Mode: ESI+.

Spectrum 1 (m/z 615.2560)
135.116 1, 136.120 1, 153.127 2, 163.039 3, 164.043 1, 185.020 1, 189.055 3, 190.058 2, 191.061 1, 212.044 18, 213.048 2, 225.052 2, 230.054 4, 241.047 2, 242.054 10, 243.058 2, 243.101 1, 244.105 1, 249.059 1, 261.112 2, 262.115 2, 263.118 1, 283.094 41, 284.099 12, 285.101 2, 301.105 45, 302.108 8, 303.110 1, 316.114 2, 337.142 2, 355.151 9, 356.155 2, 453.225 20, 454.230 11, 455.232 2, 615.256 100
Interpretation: Ion C34H40NaO9+, likely [M+Na]+ of C34H40O9; structure open. (p = 0.98). tR 7.0 min.
Annotated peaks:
153.127: C10H17O+
163.039: C9H7O3+
189.055: C11H9O3+
212.044: C11H9NaO3+•
241.047: C12H10NaO4+
242.054: C12H11NaO4+•
283.094: C15H16NaO4+
301.105: C15H18NaO5+
355.151: C19H24NaO5+
453.225: C25H34NaO6+ loss of C9H6O3
615.256: precursor

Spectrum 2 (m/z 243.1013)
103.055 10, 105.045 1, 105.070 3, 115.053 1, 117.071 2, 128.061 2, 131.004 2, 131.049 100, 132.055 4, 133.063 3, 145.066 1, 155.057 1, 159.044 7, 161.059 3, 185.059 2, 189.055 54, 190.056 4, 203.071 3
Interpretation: Composition C15H15O3+; not identified further. Likely class: Coumarins and derivatives. (p = 1.00). tR 6.5 min.
Annotated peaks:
103.055: C8H7+ loss of C7H8O3
131.049: C9H7O+ loss of C6H8O2
159.044: C10H7O2+ loss of C5H8O
189.055: C11H9O3+ loss of C4H6

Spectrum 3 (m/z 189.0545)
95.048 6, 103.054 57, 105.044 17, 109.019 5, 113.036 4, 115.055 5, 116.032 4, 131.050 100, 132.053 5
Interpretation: Composition C11H9O3+; not identified further. (p = 0.99). tR 7.1 min.
Annotated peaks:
103.054: C8H7+ loss of C3H2O3
115.055: C9H7+ loss of C2H2O3
131.050: C9H7O+ loss of C2H2O2
Candidates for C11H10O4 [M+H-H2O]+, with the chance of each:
8-(hydroxymethyl)-7-methoxy-2H-chromen-2-one, COc1ccc2ccc(=O)oc2c1CO 11%
something else 89%

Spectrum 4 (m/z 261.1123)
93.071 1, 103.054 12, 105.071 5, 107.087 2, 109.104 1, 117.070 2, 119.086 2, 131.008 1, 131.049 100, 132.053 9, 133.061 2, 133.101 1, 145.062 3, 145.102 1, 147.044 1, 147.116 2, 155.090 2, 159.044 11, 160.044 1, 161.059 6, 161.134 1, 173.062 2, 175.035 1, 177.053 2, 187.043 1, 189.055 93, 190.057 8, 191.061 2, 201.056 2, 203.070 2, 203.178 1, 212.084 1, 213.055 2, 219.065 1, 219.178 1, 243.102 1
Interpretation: Composition C15H17O4+; not identified further. Likely class: Coumarins and derivatives. (p = 1.00). tR 6.8 min.
Annotated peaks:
103.054: C8H7+ loss of C7H10O4
105.071: C8H9+ loss of C7H8O4
131.049: C9H7O+ loss of C6H10O3
159.044: C10H7O2+ loss of C5H10O2
161.059: C10H9O2+ loss of C5H8O2
189.055: C11H9O3+ loss of C4H8O

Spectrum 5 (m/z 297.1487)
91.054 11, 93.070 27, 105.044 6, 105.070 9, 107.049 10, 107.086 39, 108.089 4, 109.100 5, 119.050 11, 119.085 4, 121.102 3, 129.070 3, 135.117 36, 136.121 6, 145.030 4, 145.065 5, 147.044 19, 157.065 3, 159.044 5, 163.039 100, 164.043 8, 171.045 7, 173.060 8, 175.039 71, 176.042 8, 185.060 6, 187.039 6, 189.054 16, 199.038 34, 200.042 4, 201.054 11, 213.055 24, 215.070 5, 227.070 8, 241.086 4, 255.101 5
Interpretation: Composition C19H21O3+; not identified further. Likely class: Prenol lipids. (p = 1.00). tR 6.4 min.
Annotated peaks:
91.054: C7H7+
93.070: C7H9+
105.070: C8H9+ loss of C11H12O3
107.049: C7H7O+ loss of C12H14O2
107.086: C8H11+ loss of C11H10O3
109.100: C8H13+ loss of C11H8O3
119.050: C8H7O+ loss of C11H14O2
135.117: C10H15+ loss of C9H6O3
145.065: C10H9O+ loss of C9H12O2
147.044: C9H7O2+ loss of C10H14O
159.044: C10H7O2+ loss of C9H14O
163.039: C9H7O3+ loss of C10H14
173.060: C11H9O2+ loss of C8H12O
175.039: C10H7O3+ loss of C9H14
185.060: C12H9O2+ loss of C7H12O
187.039: C11H7O3+ loss of C8H14
189.054: C11H9O3+ loss of C8H12
199.038: C12H7O3+ loss of C7H14
201.054: C12H9O3+ loss of C7H12
213.055: C13H9O3+ loss of C6H12
215.070: C13H11O3+ loss of C6H10
227.070: C14H11O3+ loss of C5H10
255.101: C16H15O3+ loss of C3H6

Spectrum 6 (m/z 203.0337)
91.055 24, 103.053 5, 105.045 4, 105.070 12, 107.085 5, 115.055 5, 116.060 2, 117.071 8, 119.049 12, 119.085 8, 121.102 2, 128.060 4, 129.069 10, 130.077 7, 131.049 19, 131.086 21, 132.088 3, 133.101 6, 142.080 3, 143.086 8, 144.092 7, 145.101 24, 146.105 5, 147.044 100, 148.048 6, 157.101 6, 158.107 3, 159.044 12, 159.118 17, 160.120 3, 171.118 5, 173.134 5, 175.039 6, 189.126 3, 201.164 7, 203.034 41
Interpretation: Ion C11H7O4+, likely [M+H]+ of C11H6O4; structure open. Likely class: Coumarins and derivatives. (p = 0.98). tR 6.8 min.
Annotated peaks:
115.055: C9H7+ loss of C2O4
119.049: C8H7O+ loss of C3O3
131.049: C9H7O+ loss of C2O3
147.044: C9H7O2+ loss of C2O2
159.044: C10H7O2+ loss of CO2
175.039: C10H7O3+ loss of CO
203.034: precursor
Candidates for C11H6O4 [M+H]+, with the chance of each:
Xanthotoxol, O=c1ccc2cc3ccoc3c(O)c2o1 9%
Bergaptol, O=c1ccc2c(O)c3ccoc3cc2o1 9%
Isobergaptol, O=c1ccc2c(O)cc3occc3c2o1 4%
something else 78%

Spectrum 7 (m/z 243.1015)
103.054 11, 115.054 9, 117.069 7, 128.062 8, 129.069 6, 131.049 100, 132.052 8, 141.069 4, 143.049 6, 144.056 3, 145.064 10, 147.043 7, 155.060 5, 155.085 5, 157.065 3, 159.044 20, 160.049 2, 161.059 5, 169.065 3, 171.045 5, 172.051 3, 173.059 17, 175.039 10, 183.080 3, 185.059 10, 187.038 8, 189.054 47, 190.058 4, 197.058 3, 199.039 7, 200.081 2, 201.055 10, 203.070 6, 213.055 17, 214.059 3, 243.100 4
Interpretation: Composition C15H15O3+; not identified further. Likely class: Coumarins and derivatives. (p = 1.00). tR 6.9 min.
Annotated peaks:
103.054: C8H7+ loss of C7H8O3
115.054: C9H7+ loss of C6H8O3
117.069: C9H9+ loss of C6H6O3
129.069: C10H9+ loss of C5H6O3
131.049: C9H7O+ loss of C6H8O2
143.049: C10H7O+ loss of C5H8O2
145.064: C10H9O+ loss of C5H6O2
147.043: C9H7O2+ loss of C6H8O
155.085: C12H11+ loss of C3H4O3
159.044: C10H7O2+ loss of C5H8O
161.059: C10H9O2+ loss of C5H6O
173.059: C11H9O2+ loss of C4H6O
175.039: C10H7O3+ loss of C5H8
185.059: C12H9O2+ loss of C3H6O
187.038: C11H7O3+ loss of C4H8
189.054: C11H9O3+ loss of C4H6
199.039: C12H7O3+ loss of C3H8
201.055: C12H9O3+ loss of C3H6
203.070: C12H11O3+ loss of C3H4
213.055: C13H9O3+ loss of C2H6
243.100: precursor

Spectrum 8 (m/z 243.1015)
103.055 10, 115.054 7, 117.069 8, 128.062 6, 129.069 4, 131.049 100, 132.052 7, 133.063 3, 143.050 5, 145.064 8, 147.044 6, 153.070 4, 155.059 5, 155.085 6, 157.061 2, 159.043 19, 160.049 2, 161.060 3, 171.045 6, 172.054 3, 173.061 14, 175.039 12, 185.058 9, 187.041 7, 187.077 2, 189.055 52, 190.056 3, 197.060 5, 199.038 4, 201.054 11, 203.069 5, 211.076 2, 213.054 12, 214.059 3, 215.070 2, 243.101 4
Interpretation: Composition C15H15O3+; not identified further. Likely class: Coumarins and derivatives. (p = 1.00). tR 6.9 min.
Annotated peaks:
103.055: C8H7+ loss of C7H8O3
115.054: C9H7+ loss of C6H8O3
117.069: C9H9+ loss of C6H6O3
129.069: C10H9+ loss of C5H6O3
131.049: C9H7O+ loss of C6H8O2
143.050: C10H7O+ loss of C5H8O2
145.064: C10H9O+ loss of C5H6O2
147.044: C9H7O2+ loss of C6H8O
155.085: C12H11+ loss of C3H4O3
159.043: C10H7O2+ loss of C5H8O
171.045: C11H7O2+ loss of C4H8O
173.061: C11H9O2+ loss of C4H6O
175.039: C10H7O3+ loss of C5H8
189.055: C11H9O3+ loss of C4H6
197.060: C13H9O2+ loss of C2H6O
201.054: C12H9O3+ loss of C3H6
203.069: C12H11O3+ loss of C3H4
213.054: C13H9O3+ loss of C2H6
243.101: precursor

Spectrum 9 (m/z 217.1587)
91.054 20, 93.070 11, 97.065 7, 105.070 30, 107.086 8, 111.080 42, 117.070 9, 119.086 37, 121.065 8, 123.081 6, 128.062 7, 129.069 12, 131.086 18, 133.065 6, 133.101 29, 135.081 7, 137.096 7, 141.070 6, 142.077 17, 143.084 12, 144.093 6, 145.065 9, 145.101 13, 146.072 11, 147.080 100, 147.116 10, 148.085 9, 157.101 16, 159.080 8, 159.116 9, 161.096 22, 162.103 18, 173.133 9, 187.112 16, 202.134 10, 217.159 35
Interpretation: Composition C15H21O+; not identified further. (p = 1.00). tR 6.6 min.
Annotated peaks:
91.054: C7H7+ loss of C8H14O
93.070: C7H9+ loss of C8H12O
97.065: C6H9O+ loss of C9H12
105.070: C8H9+ loss of C7H12O
107.086: C8H11+ loss of C7H10O
111.080: C7H11O+ loss of C8H10
117.070: C9H9+ loss of C6H12O
119.086: C9H11+ loss of C6H10O
121.065: C8H9O+ loss of C7H12
123.081: C8H11O+ loss of C7H10
129.069: C10H9+ loss of C5H12O
131.086: C10H11+ loss of C5H10O
133.065: C9H9O+ loss of C6H12
133.101: C10H13+ loss of C5H8O
135.081: C9H11O+ loss of C6H10
137.096: C9H13O+ loss of C6H8
142.077: C11H10+•
145.065: C10H9O+ loss of C5H12
145.101: C11H13+ loss of C4H8O
146.072: C10H10O+•
147.080: C10H11O+ loss of C5H10
147.116: C11H15+ loss of C4H6O
157.101: C12H13+ loss of C3H8O
159.080: C11H11O+ loss of C4H10
159.116: C12H15+ loss of C3H6O
161.096: C11H13O+ loss of C4H8
162.103: C11H14O+•
173.133: C13H17+ loss of C2H4O
187.112: C13H15O+ loss of C2H6
202.134: C14H18O+•
217.159: precursor

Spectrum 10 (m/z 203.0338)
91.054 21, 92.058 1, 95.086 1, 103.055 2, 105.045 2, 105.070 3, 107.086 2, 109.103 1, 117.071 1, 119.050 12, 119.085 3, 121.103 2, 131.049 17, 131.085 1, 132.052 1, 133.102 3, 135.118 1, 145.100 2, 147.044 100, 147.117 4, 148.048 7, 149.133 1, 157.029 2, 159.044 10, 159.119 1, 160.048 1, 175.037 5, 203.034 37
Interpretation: Composition C11H7O4+; not identified further. Likely class: Coumarins and derivatives. (p = 1.00). tR 7.0 min.
Annotated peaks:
119.050: C8H7O+ loss of C3O3
131.049: C9H7O+ loss of C2O3
147.044: C9H7O2+ loss of C2O2
159.044: C10H7O2+ loss of CO2
203.034: precursor

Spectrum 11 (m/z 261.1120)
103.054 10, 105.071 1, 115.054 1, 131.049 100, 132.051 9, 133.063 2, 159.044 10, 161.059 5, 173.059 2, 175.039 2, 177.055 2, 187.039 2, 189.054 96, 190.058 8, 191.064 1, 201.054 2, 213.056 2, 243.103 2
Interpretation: Composition C15H17O4+; not identified further. Likely class: Coumarins and derivatives. (p = 1.00). tR 7.2 min.
Annotated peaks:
103.054: C8H7+ loss of C7H10O4
131.049: C9H7O+ loss of C6H10O3
159.044: C10H7O2+ loss of C5H10O2
161.059: C10H9O2+ loss of C5H8O2
189.054: C11H9O3+ loss of C4H8O

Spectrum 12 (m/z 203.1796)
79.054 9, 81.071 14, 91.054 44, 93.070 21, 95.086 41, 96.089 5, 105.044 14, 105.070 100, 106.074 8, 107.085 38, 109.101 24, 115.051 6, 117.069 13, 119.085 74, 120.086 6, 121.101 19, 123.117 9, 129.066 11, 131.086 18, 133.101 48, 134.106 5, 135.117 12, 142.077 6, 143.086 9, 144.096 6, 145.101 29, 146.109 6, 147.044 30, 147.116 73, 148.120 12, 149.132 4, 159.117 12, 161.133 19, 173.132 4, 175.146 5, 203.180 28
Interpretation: Composition C15H23+; not identified further. (p = 1.00). tR 6.8 min.
Annotated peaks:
79.054: C6H7+ loss of C9H16
91.054: C7H7+ loss of C8H16
93.070: C7H9+ loss of C8H14
95.086: C7H11+ loss of C8H12
105.070: C8H9+ loss of C7H14
107.085: C8H11+ loss of C7H12
109.101: C8H13+ loss of C7H10
117.069: C9H9+ loss of C6H14
119.085: C9H11+ loss of C6H12
121.101: C9H13+ loss of C6H10
123.117: C9H15+ loss of C6H8
131.086: C10H11+ loss of C5H12
133.101: C10H13+ loss of C5H10
135.117: C10H15+ loss of C5H8
145.101: C11H13+ loss of C4H10
147.116: C11H15+ loss of C4H8
149.132: C11H17+ loss of C4H6
159.117: C12H15+ loss of C3H8
161.133: C12H17+ loss of C3H6
173.132: C13H17+ loss of C2H6
203.180: precursor

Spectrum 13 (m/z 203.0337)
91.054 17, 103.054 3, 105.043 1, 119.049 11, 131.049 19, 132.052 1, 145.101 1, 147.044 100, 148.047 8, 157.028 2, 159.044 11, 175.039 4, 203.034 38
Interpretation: Composition C11H7O4+; not identified further. Likely class: Coumarins and derivatives. (p = 1.00). tR 6.7 min.
Annotated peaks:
119.049: C8H7O+ loss of C3O3
131.049: C9H7O+ loss of C2O3
147.044: C9H7O2+ loss of C2O2
159.044: C10H7O2+ loss of CO2
175.039: C10H7O3+ loss of CO
203.034: precursor

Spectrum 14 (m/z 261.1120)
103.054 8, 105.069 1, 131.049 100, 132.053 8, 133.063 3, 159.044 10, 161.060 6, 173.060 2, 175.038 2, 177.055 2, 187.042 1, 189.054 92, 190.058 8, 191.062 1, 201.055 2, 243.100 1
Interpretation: Composition C15H17O4+; not identified further. Likely class: Coumarins and derivatives. (p = 1.00). tR 6.9 min.
Annotated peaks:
103.054: C8H7+ loss of C7H10O4
131.049: C9H7O+ loss of C6H10O3
159.044: C10H7O2+ loss of C5H10O2
161.060: C10H9O2+ loss of C5H8O2
189.054: C11H9O3+ loss of C4H8O

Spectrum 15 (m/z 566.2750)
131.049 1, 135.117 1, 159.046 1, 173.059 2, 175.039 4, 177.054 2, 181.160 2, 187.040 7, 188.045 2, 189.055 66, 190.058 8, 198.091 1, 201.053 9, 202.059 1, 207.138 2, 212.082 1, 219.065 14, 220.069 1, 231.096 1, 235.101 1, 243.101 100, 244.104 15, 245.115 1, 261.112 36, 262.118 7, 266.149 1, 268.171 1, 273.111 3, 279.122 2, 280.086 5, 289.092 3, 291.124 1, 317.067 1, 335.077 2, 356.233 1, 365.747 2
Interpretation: Unknown. tR 6.9 min.

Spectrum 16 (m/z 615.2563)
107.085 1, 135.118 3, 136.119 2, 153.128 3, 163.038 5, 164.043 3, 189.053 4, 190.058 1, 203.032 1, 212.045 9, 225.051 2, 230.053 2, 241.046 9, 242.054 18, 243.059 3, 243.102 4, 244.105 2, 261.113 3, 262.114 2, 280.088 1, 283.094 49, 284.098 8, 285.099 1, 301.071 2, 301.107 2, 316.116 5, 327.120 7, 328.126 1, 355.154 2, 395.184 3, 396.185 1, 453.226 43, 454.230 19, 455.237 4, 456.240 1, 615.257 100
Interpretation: Ion C34H40NaO9+, likely [M+Na]+ of C34H40O9; structure open. (p = 0.96). tR 6.9 min.
Annotated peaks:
153.128: C10H17O+
163.038: C9H7O3+
189.053: C9H10NaO3+
241.046: C12H10NaO4+
242.054: C12H11NaO4+•
243.102: C15H15O3+
261.113: C15H17O4+
283.094: C15H16NaO4+
316.116: C14H20O8+•
327.120: C17H20NaO5+
395.184: C24H27O5+
615.257: precursor

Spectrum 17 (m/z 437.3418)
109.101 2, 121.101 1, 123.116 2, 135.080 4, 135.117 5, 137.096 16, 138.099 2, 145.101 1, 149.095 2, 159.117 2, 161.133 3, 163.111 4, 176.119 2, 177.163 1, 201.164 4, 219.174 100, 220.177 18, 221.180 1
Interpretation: Composition C30H45O2+; not identified further. Likely class: Prenol lipids. (p = 1.00). tR 6.7 min.
Annotated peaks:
135.117: C10H15+
137.096: C9H13O+
219.174: C15H23O+

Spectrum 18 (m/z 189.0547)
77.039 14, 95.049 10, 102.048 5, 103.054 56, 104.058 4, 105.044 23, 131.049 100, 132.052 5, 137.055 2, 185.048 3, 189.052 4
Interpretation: Composition C11H9O3+; not identified further. (p = 0.99). tR 7.1 min.
Annotated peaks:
77.039: C6H5+ loss of C5H4O3
103.054: C8H7+ loss of C3H2O3
131.049: C9H7O+ loss of C2H2O2

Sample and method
Source given for the study: food metagenome
Acquired on: maXis
Sample metadata: setting: solid material, frozen; extract: ethanol-water (19:1); material: Orange_peel; method: C18 reverse phase UHPLC, ESI positive, Bruker maXis impact HD; food category: food_source_plant
Dataset: GFOP - Food - Beverage - Data set 1
Keywords: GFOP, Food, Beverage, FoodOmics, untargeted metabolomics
